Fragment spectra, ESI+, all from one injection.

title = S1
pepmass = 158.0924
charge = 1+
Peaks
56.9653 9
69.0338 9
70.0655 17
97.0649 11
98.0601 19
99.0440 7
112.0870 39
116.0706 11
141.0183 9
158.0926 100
Ion C6H12N3O2+, likely [M+H]+ of C6H11N3O2; structure open. tR 21 s.
Assigned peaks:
158.0926 C6H12N3O2+ precursor
116.0706 C5H10NO2+
112.0870 C5H10N3+
99.0440 C5H7O2+
98.0601 C5H8NO+
70.0655 C4H8N+
69.0338 C4H5O+

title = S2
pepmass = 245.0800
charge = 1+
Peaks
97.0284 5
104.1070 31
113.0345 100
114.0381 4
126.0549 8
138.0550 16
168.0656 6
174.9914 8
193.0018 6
Unknown. tR 21 s.

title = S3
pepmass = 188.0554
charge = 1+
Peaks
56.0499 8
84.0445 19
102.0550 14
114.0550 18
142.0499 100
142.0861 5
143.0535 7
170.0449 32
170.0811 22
Ion formula C7H10NO5+; adduct and structure open. Likely class: Carboxylic acids and derivatives. tR 22 s.
Assigned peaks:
170.0449 C7H8NO4+
142.0499 C6H8NO3+
114.0550 C5H8NO2+
102.0550 C4H8NO2+
84.0445 C4H6NO+
56.0499 C3H6N+
Possible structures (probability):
Macpca, O=C(O)CC(=O)NC1(C(=O)O)CC1 as [M+H]+ (0.24)
CC(O)C(NC(=O)CC(=O)O)C(=O)O as [M+H-H2O]+ (in silico) (0.03)
not listed (0.73)

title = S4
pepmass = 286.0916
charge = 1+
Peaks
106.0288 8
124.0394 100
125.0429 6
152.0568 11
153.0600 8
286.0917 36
Ion C12H16NO7+, likely [M+H]+ of C12H15NO7; structure open. tR 22 s.
Assigned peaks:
286.0917 C12H16NO7+ precursor
124.0394 C6H6NO2+
106.0288 C6H4NO+
Possible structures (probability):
O=CC(O)C(O)C(O)C(O)COC(=O)c1ccncc1 as [M+H]+ (0.12)
N-Glucosylnicotinate, O=C(O)c1ccc[n+](C2OC(CO)C(O)C(O)C2O)c1 as [M]+ (0.05)
Buchananine, O=C(OCC1OC(O)C(O)C(O)C1O)c1cccnc1 as [M+H]+ (0.05)
not listed (0.78)

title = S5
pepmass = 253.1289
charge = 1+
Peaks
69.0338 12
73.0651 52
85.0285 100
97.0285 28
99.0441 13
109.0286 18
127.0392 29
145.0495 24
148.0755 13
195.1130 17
Ion C10H21O7+, likely [M+H]+ of C10H20O7; structure open. tR 24 s.
Assigned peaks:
127.0392 C6H7O3+
109.0286 C6H5O2+
99.0441 C5H7O2+
97.0285 C5H5O2+
85.0285 C4H5O2+
73.0651 C4H9O+
69.0338 C4H5O+

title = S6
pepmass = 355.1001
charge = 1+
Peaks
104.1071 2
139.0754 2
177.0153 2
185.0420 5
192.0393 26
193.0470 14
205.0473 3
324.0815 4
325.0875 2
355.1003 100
Ion formula C14H20NaO9+; adduct and structure open. Likely class: Organooxygen compounds. tR 32 s.
Assigned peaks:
355.1003 C14H20NaO9+ precursor
205.0473 C9H10NaO4+
193.0470 C8H10NaO4+
185.0420 C6H10NaO5+
177.0153 C7H6NaO4+
139.0754 C8H11O2+

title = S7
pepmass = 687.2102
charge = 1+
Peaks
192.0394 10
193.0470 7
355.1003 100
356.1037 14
Ion formula C28H40NaO18+; adduct and structure open. Likely class: Organooxygen compounds. tR 33 s.
Assigned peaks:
193.0470 C8H10NaO4+

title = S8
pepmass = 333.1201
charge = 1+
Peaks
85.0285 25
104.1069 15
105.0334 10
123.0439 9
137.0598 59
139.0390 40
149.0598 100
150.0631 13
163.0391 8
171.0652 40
Ion C14H21O9+, likely [M+H]+ of C14H20O9; structure open. Likely class: Organooxygen compounds. tR 35 s.
Assigned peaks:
171.0652 C8H11O4+
163.0391 C9H7O3+
149.0598 C9H9O2+
139.0390 C7H7O3+
137.0598 C8H9O2+
123.0439 C7H7O2+
105.0334 C7H5O+
85.0285 C4H5O2+

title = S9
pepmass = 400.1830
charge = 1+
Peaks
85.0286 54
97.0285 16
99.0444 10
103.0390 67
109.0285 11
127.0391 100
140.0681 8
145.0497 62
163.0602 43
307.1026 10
Ion C15H30NO11+, likely [M+NH4]+ of C15H26O11; structure open. tR 43 s.
Assigned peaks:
307.1026 C12H19O9+
163.0602 C6H11O5+
145.0497 C6H9O4+
127.0391 C6H7O3+
109.0285 C6H5O2+
103.0390 C4H7O3+
99.0444 C5H7O2+
97.0285 C5H5O2+
85.0286 C4H5O2+
Possible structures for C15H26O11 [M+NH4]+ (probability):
C=CCOC1OC(CO)C(OC2OC(CO)C(O)C(O)C2O)C(O)C1O (0.06)
CC(CO)OC1OC(COC(=O)CC(C)(O)CC(=O)O)C(O)C(O)C1O (in silico) (0.05)
C=CCOC1OC(COC2OC(CO)C(O)C(O)C2O)C(O)C(O)C1O (0.05)
not listed (0.84)

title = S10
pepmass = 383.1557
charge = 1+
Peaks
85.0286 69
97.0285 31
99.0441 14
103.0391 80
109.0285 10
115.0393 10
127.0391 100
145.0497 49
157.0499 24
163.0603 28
Ion C15H27O11+, likely [M+H]+ of C15H26O11; structure open. tR 43 s.
Assigned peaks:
163.0603 C6H11O5+
157.0499 C7H9O4+
145.0497 C6H9O4+
127.0391 C6H7O3+
115.0393 C5H7O3+
109.0285 C6H5O2+
103.0391 C4H7O3+
99.0441 C5H7O2+
97.0285 C5H5O2+
85.0286 C4H5O2+

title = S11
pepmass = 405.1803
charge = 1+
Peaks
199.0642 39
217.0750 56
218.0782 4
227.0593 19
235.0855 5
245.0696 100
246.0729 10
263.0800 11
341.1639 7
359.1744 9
No annotation. tR 52 s.

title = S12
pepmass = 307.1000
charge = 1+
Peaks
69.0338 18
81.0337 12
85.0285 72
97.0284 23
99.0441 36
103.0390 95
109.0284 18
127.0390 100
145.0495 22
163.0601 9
Ion formula C12H19O9+; adduct and structure open. tR 55 s.
Assigned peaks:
163.0601 C6H11O5+
145.0495 C6H9O4+
127.0390 C6H7O3+
109.0284 C6H5O2+
103.0390 C4H7O3+
99.0441 C5H7O2+
97.0284 C5H5O2+
85.0285 C4H5O2+
81.0337 C5H5O+
69.0338 C4H5O+
Possible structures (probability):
CC(O)(CC(=O)O)CC(=O)OCC1OC(O)C(O)C(O)C1O as [M+H-H2O]+ (0.30)
OCC1=CC(O)C(O)C(OC2C(CO)OC(O)C(O)C2O)O1 as [M+H-H2O]+ (0.04)
CC(=O)OCC1OC(OC2COC(=O)C2)C(O)C(O)C1O as [M+H]+ (in silico) (0.04)
not listed (0.62)

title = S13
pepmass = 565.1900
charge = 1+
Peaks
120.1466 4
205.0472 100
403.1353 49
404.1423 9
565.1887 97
Ion C25H34NaO13+, likely [M+Na]+ of C25H34O13; structure open. tR 61 s.
Assigned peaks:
565.1887 C25H34NaO13+ precursor
403.1353 C19H24NaO8+
205.0472 C9H10NaO4+

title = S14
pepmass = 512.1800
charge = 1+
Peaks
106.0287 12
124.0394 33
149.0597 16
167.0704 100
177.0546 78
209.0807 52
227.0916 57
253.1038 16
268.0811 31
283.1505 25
Ion C23H30NO12+, likely [M+H]+ of C23H29NO12; structure open. tR 76 s.
Assigned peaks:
268.0811 C12H14NO6+
227.0916 C11H15O5+
209.0807 C11H13O4+
177.0546 C10H9O3+
167.0704 C9H11O3+
149.0597 C9H9O2+
124.0394 C6H6NO2+
106.0287 C6H4NO+

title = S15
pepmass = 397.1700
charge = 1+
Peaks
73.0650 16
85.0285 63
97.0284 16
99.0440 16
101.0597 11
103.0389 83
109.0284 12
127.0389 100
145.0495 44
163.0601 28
Ion C16H29O11+, likely [M+H]+ of C16H28O11; structure open. Likely class: Saccharolipids. tR 77 s.
Assigned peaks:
163.0601 C6H11O5+
145.0495 C6H9O4+
127.0389 C6H7O3+
109.0284 C6H5O2+
103.0389 C4H7O3+
101.0597 C5H9O2+
99.0440 C5H7O2+
97.0284 C5H5O2+
85.0285 C4H5O2+
73.0650 C4H9O+

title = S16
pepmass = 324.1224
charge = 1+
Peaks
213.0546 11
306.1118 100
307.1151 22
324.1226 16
Best ion formula, uncertain: C19H18NO4+. tR 77 s.
Assigned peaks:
324.1226 C19H18NO4+ precursor
306.1118 C19H16NO3+
213.0546 C13H9O3+

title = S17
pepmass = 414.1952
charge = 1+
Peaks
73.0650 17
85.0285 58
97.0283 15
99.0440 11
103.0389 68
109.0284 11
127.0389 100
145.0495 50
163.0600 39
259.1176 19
Ion C16H32NO11+, likely [M+NH4]+ of C16H28O11; structure open. tR 80 s.
Assigned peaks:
163.0600 C6H11O5+
145.0495 C6H9O4+
127.0389 C6H7O3+
109.0284 C6H5O2+
103.0389 C4H7O3+
99.0440 C5H7O2+
97.0283 C5H5O2+
85.0285 C4H5O2+
73.0650 C4H9O+

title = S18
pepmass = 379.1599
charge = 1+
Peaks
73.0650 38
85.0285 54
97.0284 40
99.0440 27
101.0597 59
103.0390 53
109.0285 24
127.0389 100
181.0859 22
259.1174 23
Ion formula C16H27O10+; adduct and structure open. tR 82 s.
Assigned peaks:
259.1174 C12H19O6+
181.0859 C10H13O3+
127.0389 C6H7O3+
109.0285 C6H5O2+
103.0390 C4H7O3+
101.0597 C5H9O2+
99.0440 C5H7O2+
97.0284 C5H5O2+
85.0285 C4H5O2+
73.0650 C4H9O+

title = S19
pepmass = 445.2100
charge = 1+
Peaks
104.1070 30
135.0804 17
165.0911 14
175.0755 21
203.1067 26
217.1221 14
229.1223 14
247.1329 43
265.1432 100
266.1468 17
Ion C21H33O10+, likely [M+H]+ of C21H32O10; structure open. Likely class: Prenol lipids. tR 85 s.
Assigned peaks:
265.1432 C15H21O4+
247.1329 C15H19O3+
229.1223 C15H17O2+
217.1221 C14H17O2+
203.1067 C13H15O2+
175.0755 C11H11O2+
165.0911 C10H13O2+
135.0804 C9H11O+
Possible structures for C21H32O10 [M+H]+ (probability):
dihydrophaseic acid 4-O-glucoside, CC(C=CC1(O)C2(C)COC1(C)CC(OC1OC(CO)C(O)C(O)C1O)C2)=CC(=O)O (0.46)
CC1C2(OC3OC(CO)C(O)C(O)C3O)CC34CC(=O)OC3(CC(O)C4C)C1(C)CO2 (0.05)
not listed (0.49)

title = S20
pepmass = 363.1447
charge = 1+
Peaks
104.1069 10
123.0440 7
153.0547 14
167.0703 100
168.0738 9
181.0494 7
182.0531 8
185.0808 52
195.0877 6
Ion C19H23O7+, likely [M+H]+ of C19H22O7; structure open. tR 91 s.
Assigned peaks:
195.0877 C7H15O6+
185.0808 C9H13O4+
181.0494 C9H9O4+
167.0703 C9H11O3+
153.0547 C8H9O3+
123.0440 C7H7O2+

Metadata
Organism: Homo sapiens
Mass spectrometer: Q Exactive
This injection: extract: ethanol-water (9:1); method: C18 reverse phase, positive ESI, Q Exactive; material: oral cavity swab; time: day 8
